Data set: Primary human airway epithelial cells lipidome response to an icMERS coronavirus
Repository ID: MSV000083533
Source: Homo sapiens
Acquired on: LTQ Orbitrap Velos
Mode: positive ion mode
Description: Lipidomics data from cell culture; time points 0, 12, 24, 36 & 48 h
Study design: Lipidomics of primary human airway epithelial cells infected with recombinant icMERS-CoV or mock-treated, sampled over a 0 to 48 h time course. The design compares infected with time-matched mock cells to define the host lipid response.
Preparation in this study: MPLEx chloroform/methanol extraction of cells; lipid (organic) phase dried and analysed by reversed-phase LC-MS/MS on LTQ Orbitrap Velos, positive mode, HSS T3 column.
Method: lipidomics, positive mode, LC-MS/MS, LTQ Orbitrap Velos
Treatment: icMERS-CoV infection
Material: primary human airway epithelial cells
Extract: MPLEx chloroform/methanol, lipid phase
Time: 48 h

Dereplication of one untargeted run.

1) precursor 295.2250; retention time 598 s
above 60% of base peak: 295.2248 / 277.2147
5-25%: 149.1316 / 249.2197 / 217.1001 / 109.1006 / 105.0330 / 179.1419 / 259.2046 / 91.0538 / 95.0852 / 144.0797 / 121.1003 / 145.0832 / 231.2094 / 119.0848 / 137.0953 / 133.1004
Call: The ion is C18H31O3+.
Peak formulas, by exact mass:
  91.0538 = C7H7+
  95.0852 = C7H11+
  105.0330 = C7H5O+
  109.1006 = C8H13+
  119.0848 = C9H11+
  121.1003 = C9H13+
  133.1004 = C10H13+
  137.0953 = C9H13O+
  149.1316 = C11H17+
  179.1419 = C12H19O+
  231.2094 = C17H27+ (CH2O2 + H2O lost)
  249.2197 = C17H29O+ (CH2O2 lost)
  259.2046 = C18H27O+ (2 H2O lost)
  277.2147 = C18H29O2+ (H2O lost)
  295.2248 = C18H31O3+ precursor

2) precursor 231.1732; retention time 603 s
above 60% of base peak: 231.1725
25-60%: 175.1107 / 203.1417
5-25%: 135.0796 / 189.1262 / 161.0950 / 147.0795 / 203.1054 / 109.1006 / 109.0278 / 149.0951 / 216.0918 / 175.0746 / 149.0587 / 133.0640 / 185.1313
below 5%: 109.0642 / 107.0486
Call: The ion is C16H23O+.
Peak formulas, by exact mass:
  107.0486 = C7H7O+
  109.0642 = C7H9O+
  109.1006 = C8H13+
  133.0640 = C9H9O+ (C7H14 lost)
  135.0796 = C9H11O+ (C7H12 lost)
  147.0795 = C10H11O+ (C6H12 lost)
  149.0951 = C10H13O+ (C6H10 lost)
  161.0950 = C11H13O+ (C5H10 lost)
  175.1107 = C12H15O+ (C4H8 lost)
  185.1313 = C14H17+ (C2H6O lost)
  189.1262 = C13H17O+ (C3H6 lost)
  203.1417 = C14H19O+ (C2H4 lost)
  231.1725 = C16H23O+ precursor

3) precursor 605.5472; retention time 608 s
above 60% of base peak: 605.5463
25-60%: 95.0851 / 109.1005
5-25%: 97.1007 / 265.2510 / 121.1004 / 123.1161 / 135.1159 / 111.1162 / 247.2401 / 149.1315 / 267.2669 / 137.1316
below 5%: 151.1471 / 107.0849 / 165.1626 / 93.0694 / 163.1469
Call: Ion C39H73O4+, likely [M+H-H2O]+ of C39H74O5; structure open. Class: Glycerolipids.
Peak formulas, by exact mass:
  93.0694 = C7H9+
  95.0851 = C7H11+
  97.1007 = C7H13+
  107.0849 = C8H11+
  109.1005 = C8H13+
  111.1162 = C8H15+
  121.1004 = C9H13+
  123.1161 = C9H15+
  135.1159 = C10H15+
  137.1316 = C10H17+
  149.1315 = C11H17+
  151.1471 = C11H19+
  163.1469 = C12H19+
  165.1626 = C12H21+
  247.2401 = C18H31+
  265.2510 = C18H33O+
  267.2669 = C18H35O+
  605.5463 = C39H73O4+ precursor

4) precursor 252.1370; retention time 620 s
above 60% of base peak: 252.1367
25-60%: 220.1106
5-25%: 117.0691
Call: The ion is C17H18NO+.
Peak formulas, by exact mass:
  117.0691 = C9H9+
  220.1106 = C16H14N+ (CH4O lost)
  252.1367 = C17H18NO+ precursor

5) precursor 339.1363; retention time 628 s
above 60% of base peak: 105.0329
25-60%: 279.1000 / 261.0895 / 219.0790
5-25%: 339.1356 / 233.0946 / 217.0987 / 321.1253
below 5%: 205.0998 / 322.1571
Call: The ion is C24H19O2+.
Peak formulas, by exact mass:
  105.0329 = C7H5O+
  205.0998 = C16H13+
  217.0987 = C17H13+
  219.0790 = C16H11O+
  233.0946 = C17H13O+
  261.0895 = C18H13O2+ (C6H6 lost)
  321.1253 = C24H17O+ (H2O lost)
  339.1356 = C24H19O2+ precursor

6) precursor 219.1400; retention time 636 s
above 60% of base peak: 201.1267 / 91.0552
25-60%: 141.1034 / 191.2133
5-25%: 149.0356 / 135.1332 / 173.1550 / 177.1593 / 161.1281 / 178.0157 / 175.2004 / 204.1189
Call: No annotation.

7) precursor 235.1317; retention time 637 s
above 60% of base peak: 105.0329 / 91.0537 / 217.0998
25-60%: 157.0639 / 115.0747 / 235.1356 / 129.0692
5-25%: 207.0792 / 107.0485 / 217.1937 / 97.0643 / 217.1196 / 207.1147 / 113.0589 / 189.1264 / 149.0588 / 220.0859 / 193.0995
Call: Ion C14H19O3+, likely [M+H]+ of C14H18O3; structure open.
Peak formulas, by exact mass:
  91.0537 = C7H7+
  97.0643 = C6H9O+
  105.0329 = C7H5O+
  107.0485 = C7H7O+
  113.0589 = C6H9O2+
  115.0747 = C6H11O2+
  129.0692 = C10H9+
  149.0588 = C9H9O2+ (C5H10O lost)
  157.0639 = C11H9O+ (C3H10O2 lost)
  189.1264 = C13H17O+ (CH2O2 lost)
Possible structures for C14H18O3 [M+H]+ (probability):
  O=C(O)C(O)(c1ccccc1)C1CCCCC1, p=0.13
  not listed, p=0.87

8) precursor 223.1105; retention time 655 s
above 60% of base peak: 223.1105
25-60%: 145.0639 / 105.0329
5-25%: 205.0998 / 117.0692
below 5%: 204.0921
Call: Ion C16H15O+, likely [M+H]+ of C16H14O; structure open.
Peak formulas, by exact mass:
  105.0329 = C7H5O+
  117.0692 = C9H9+
  145.0639 = C10H9O+ (C6H6 lost)
  205.0998 = C16H13+ (H2O lost)
  223.1105 = C16H15O+ precursor
Possible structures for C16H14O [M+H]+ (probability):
  Dypnone, CC(=CC(=O)c1ccccc1)c1ccccc1, p=0.14
  2-methyl-1,3-diphenylprop-2-en-1-one, CC(=Cc1ccccc1)C(=O)c1ccccc1, p=0.04
  not listed, p=0.82

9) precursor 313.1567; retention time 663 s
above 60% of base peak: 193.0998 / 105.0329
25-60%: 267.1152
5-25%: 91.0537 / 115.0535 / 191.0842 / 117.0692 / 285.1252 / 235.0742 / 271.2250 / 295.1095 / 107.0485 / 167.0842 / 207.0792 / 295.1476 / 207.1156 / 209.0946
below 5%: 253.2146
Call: The ion is C23H21O+.
Peak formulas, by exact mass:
  91.0537 = C7H7+
  105.0329 = C7H5O+
  107.0485 = C7H7O+
  115.0535 = C9H7+
  117.0692 = C9H9+
  167.0842 = C13H11+
  191.0842 = C15H11+
  193.0998 = C15H13+
  207.0792 = C15H11O+
  207.1156 = C16H15+
  209.0946 = C15H13O+
  267.1152 = C21H15+ (C2H6O lost)
  285.1252 = C21H17O+ (C2H4 lost)
  295.1476 = C23H19+ (H2O lost)

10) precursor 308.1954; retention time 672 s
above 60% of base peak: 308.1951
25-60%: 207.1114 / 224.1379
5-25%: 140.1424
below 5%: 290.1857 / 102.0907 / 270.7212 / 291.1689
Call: The ion is C16H26N3O3+.
Peak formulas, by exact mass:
  102.0907 = C5H12NO+
  140.1424 = C9H18N+
  207.1114 = C11H15N2O2+
  224.1379 = C11H18N3O2+ (C5H8O lost)
  290.1857 = C16H24N3O2+ (H2O lost)
  291.1689 = C16H23N2O3+ (NH3 lost)
  308.1951 = C16H26N3O3+ precursor

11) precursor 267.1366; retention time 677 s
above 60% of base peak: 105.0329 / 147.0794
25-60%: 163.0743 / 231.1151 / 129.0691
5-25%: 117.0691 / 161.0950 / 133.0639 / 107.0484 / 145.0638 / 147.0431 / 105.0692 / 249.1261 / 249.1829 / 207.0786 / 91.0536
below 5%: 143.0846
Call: The ion is C18H19O2+.
Peak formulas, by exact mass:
  91.0536 = C7H7+
  105.0329 = C7H5O+
  105.0692 = C8H9+
  107.0484 = C7H7O+
  117.0691 = C9H9+
  129.0691 = C10H9+
  133.0639 = C9H9O+
  143.0846 = C11H11+
  145.0638 = C10H9O+
  147.0431 = C9H7O2+
  147.0794 = C10H11O+
  161.0950 = C11H13O+
  163.0743 = C10H11O2+
  207.0786 = C15H11O+ (C3H8O lost)
  231.1151 = C18H15+ (2 H2O lost)
  249.1261 = C18H17O+ (H2O lost)

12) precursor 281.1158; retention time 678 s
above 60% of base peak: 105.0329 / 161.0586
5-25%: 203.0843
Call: The ion is C18H17O3+.
Peak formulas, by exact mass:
  105.0329 = C7H5O+
  161.0586 = C10H9O2+
  203.0843 = C16H11+ (C2H6O3 lost)

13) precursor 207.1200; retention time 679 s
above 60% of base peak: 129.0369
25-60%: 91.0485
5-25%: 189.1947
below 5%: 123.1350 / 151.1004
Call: No annotation.

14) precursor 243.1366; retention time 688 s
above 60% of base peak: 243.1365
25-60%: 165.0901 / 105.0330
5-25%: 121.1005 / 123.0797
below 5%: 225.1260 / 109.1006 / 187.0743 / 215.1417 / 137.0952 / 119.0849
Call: The ion is C16H19O2+. Class: Benzene and substituted derivatives.
Peak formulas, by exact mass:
  105.0330 = C7H5O+
  109.1006 = C8H13+
  119.0849 = C9H11+
  121.1005 = C9H13+
  123.0797 = C8H11O+
  137.0952 = C9H13O+
  165.0901 = C10H13O2+ (C6H6 lost)
  187.0743 = C12H11O2+ (C4H8 lost)
  215.1417 = C15H19O+ (CO lost)
  225.1260 = C16H17O+ (H2O lost)
  243.1365 = C16H19O2+ precursor

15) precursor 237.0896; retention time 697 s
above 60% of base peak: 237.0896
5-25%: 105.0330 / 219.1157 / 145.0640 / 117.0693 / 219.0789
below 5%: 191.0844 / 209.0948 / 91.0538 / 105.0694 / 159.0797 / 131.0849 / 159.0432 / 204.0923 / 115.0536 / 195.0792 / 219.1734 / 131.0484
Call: The ion is C16H13O2+.
Peak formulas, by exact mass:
  91.0538 = C7H7+
  105.0330 = C7H5O+
  105.0694 = C8H9+
  115.0536 = C9H7+
  117.0693 = C9H9+
  131.0484 = C9H7O+
  145.0640 = C10H9O+ (C6H4O lost)
  159.0432 = C10H7O2+ (C6H6 lost)
  191.0844 = C15H11+ (CH2O2 lost)
  195.0792 = C14H11O+ (C2H2O lost)
  209.0948 = C15H13O+ (CO lost)
  219.0789 = C16H11O+ (H2O lost)
  237.0896 = C16H13O2+ precursor

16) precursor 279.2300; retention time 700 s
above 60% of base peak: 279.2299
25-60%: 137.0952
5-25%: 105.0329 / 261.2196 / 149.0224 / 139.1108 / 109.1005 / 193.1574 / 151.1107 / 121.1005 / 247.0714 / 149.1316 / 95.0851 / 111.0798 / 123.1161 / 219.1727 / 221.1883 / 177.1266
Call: The ion is C18H31O2+.
Peak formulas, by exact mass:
  95.0851 = C7H11+
  105.0329 = C7H5O+
  109.1005 = C8H13+
  111.0798 = C7H11O+
  121.1005 = C9H13+
  123.1161 = C9H15+
  137.0952 = C9H13O+
  139.1108 = C9H15O+
  149.1316 = C11H17+
  151.1107 = C10H15O+
  177.1266 = C12H17O+
  193.1574 = C13H21O+ (C5H10O lost)
  219.1727 = C15H23O+ (C3H8O lost)
  221.1883 = C15H25O+ (C3H6O lost)
  261.2196 = C18H29O+ (H2O lost)
  279.2299 = C18H31O2+ precursor

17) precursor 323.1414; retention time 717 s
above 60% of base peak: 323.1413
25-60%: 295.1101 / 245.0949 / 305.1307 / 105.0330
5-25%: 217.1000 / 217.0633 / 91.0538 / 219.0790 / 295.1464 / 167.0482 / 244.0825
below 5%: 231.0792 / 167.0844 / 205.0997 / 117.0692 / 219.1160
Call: The ion is C24H19O+.
Peak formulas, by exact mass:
  91.0538 = C7H7+
  105.0330 = C7H5O+
  117.0692 = C9H9+
  167.0482 = C12H7O+
  167.0844 = C13H11+
  205.0997 = C16H13+
  217.0633 = C16H9O+
  217.1000 = C17H13+
  219.0790 = C16H11O+
  219.1160 = C17H15+
  231.0792 = C17H11O+ (C7H8 lost)
  245.0949 = C18H13O+ (C6H6 lost)
  295.1101 = C22H15O+ (C2H4 lost)
  295.1464 = C23H19+ (CO lost)
  305.1307 = C24H17+ (H2O lost)
  323.1413 = C24H19O+ precursor

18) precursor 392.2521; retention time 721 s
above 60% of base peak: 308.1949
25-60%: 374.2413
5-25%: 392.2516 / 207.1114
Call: Ion C21H34N3O4+, likely [M+H]+ of C21H33N3O4; structure open. Class: Benzene and substituted derivatives.
Peak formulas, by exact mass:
  207.1114 = C11H15N2O2+
  308.1949 = C16H26N3O3+ (C5H8O lost)
  374.2413 = C21H32N3O3+ (H2O lost)
  392.2516 = C21H34N3O4+ precursor
Possible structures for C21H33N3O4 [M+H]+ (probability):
  CC(C)(C)C(=O)Nc1cc(NC(=O)C(C)(C)C)c(O)c(NC(=O)C(C)(C)C)c1 (in silico), p=0.04
  CC(C)CC(=O)Nc1cc(NC(=O)CC(C)C)c(O)c(NC(=O)CC(C)C)c1 (in silico), p=0.04
  CCCCC(=O)Nc1cc(NC(=O)CCCC)c(O)c(NC(=O)CCCC)c1 (in silico), p=0.03
  not listed, p=0.89

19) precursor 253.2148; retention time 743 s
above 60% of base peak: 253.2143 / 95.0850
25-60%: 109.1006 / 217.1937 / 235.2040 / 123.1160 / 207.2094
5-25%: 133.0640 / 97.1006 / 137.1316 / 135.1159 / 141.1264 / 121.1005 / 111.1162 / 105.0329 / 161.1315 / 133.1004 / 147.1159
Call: The ion is C16H29O2+.
Peak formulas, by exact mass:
  95.0850 = C7H11+
  97.1006 = C7H13+
  109.1006 = C8H13+
  111.1162 = C8H15+
  121.1005 = C9H13+
  123.1160 = C9H15+
  133.1004 = C10H13+
  135.1159 = C10H15+
  137.1316 = C10H17+
  141.1264 = C9H17O+
  207.2094 = C15H27+ (CH2O2 lost)
  217.1937 = C16H25+ (2 H2O lost)
  235.2040 = C16H27O+ (H2O lost)
  253.2143 = C16H29O2+ precursor

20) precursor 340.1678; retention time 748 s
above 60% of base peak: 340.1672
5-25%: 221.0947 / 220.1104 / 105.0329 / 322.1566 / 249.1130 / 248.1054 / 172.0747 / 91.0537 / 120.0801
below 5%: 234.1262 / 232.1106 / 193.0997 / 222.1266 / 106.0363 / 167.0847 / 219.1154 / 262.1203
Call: The ion is C24H22NO+.
Peak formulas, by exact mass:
  91.0537 = C7H7+
  105.0329 = C7H5O+
  120.0801 = C8H10N+
  167.0847 = C13H11+
  172.0747 = C11H10NO+
  193.0997 = C15H13+
  219.1154 = C17H15+
  220.1104 = C16H14N+
  221.0947 = C16H13O+
  222.1266 = C16H16N+
  232.1106 = C17H14N+
  234.1262 = C17H16N+
  248.1054 = C17H14NO+ (C7H8 lost)
  249.1130 = C17H15NO+•
  262.1203 = C18H16NO+ (C6H6 lost)
  322.1566 = C24H20N+ (H2O lost)
  340.1672 = C24H22NO+ precursor

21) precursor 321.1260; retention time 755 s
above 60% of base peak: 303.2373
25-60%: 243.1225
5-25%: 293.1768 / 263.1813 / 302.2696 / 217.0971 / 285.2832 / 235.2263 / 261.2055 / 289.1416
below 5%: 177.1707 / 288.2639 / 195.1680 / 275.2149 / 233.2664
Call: Unknown.

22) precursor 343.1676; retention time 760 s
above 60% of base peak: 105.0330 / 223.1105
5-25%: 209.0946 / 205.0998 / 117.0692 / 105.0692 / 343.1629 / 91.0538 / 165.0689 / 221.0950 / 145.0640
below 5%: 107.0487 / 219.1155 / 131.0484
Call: Best ion formula, uncertain: C24H23O2+.
Peak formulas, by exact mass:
  91.0538 = C7H7+
  105.0330 = C7H5O+
  105.0692 = C8H9+
  107.0487 = C7H7O+
  117.0692 = C9H9+
  131.0484 = C9H7O+
  145.0640 = C10H9O+
  165.0689 = C13H9+
  205.0998 = C16H13+
  209.0946 = C15H13O+
  219.1155 = C17H15+
  221.0950 = C16H13O+
  223.1105 = C16H15O+

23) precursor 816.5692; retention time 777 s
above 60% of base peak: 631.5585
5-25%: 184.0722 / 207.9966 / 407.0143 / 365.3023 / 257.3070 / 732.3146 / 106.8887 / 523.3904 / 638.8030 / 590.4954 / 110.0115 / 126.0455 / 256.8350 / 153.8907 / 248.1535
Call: Fragments are those of a phosphatidylserine. Mass fits PS 38:2, C44H82NO10P, as [M+H]+. Sum composition; the individual chains are not resolved.
Peak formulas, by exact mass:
  365.3023 = C23H41O3+
  523.3904 = C31H56O4P+
  590.4954 = C33H68NO7+

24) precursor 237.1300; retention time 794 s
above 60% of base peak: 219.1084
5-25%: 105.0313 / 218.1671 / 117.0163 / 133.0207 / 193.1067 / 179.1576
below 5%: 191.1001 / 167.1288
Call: Not annotated.

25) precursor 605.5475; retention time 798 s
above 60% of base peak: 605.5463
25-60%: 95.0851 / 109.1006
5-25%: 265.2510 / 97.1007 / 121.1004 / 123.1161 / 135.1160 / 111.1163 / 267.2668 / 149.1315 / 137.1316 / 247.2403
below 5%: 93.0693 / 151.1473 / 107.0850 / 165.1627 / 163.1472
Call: Ion C39H73O4+, likely [M+H-H2O]+ of C39H74O5; structure open. Class: Glycerolipids.
Peak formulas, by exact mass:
  93.0693 = C7H9+
  95.0851 = C7H11+
  97.1007 = C7H13+
  107.0850 = C8H11+
  109.1006 = C8H13+
  111.1163 = C8H15+
  121.1004 = C9H13+
  123.1161 = C9H15+
  135.1160 = C10H15+
  137.1316 = C10H17+
  149.1315 = C11H17+
  151.1473 = C11H19+
  163.1472 = C12H19+
  165.1627 = C12H21+
  247.2403 = C18H31+
  265.2510 = C18H33O+
  267.2668 = C18H35O+
  605.5463 = C39H73O4+ precursor

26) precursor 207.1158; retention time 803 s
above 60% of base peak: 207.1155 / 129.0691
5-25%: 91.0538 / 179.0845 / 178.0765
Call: The ion is C16H15+.
Peak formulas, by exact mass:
  91.0538 = C7H7+
  129.0691 = C10H9+ (C6H6 lost)
  179.0845 = C14H11+ (C2H4 lost)
  207.1155 = C16H15+ precursor

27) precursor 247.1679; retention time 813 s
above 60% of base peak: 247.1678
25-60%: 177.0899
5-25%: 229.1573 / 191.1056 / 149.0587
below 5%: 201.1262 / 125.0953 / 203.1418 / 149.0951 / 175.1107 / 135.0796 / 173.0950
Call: The ion is C16H23O2+.
Peak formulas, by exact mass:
  125.0953 = C8H13O+
  135.0796 = C9H11O+
  149.0587 = C9H9O2+ (C7H14 lost)
  149.0951 = C10H13O+ (C6H10O lost)
  173.0950 = C12H13O+ (C4H10O lost)
  175.1107 = C12H15O+ (C4H8O lost)
  177.0899 = C11H13O2+ (C5H10 lost)
  191.1056 = C12H15O2+ (C4H8 lost)
  201.1262 = C14H17O+ (C2H6O lost)
  203.1418 = C14H19O+ (C2H4O lost)
  229.1573 = C16H21O+ (H2O lost)
  247.1678 = C16H23O2+ precursor

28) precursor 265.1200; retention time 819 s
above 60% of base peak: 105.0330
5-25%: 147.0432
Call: The ion is C18H17O2+.
Peak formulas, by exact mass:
  105.0330 = C7H5O+
  147.0432 = C9H7O2+

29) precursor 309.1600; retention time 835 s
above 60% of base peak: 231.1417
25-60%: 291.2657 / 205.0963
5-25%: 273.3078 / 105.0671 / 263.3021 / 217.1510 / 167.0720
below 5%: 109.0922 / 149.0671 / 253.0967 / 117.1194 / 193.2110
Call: Unknown.
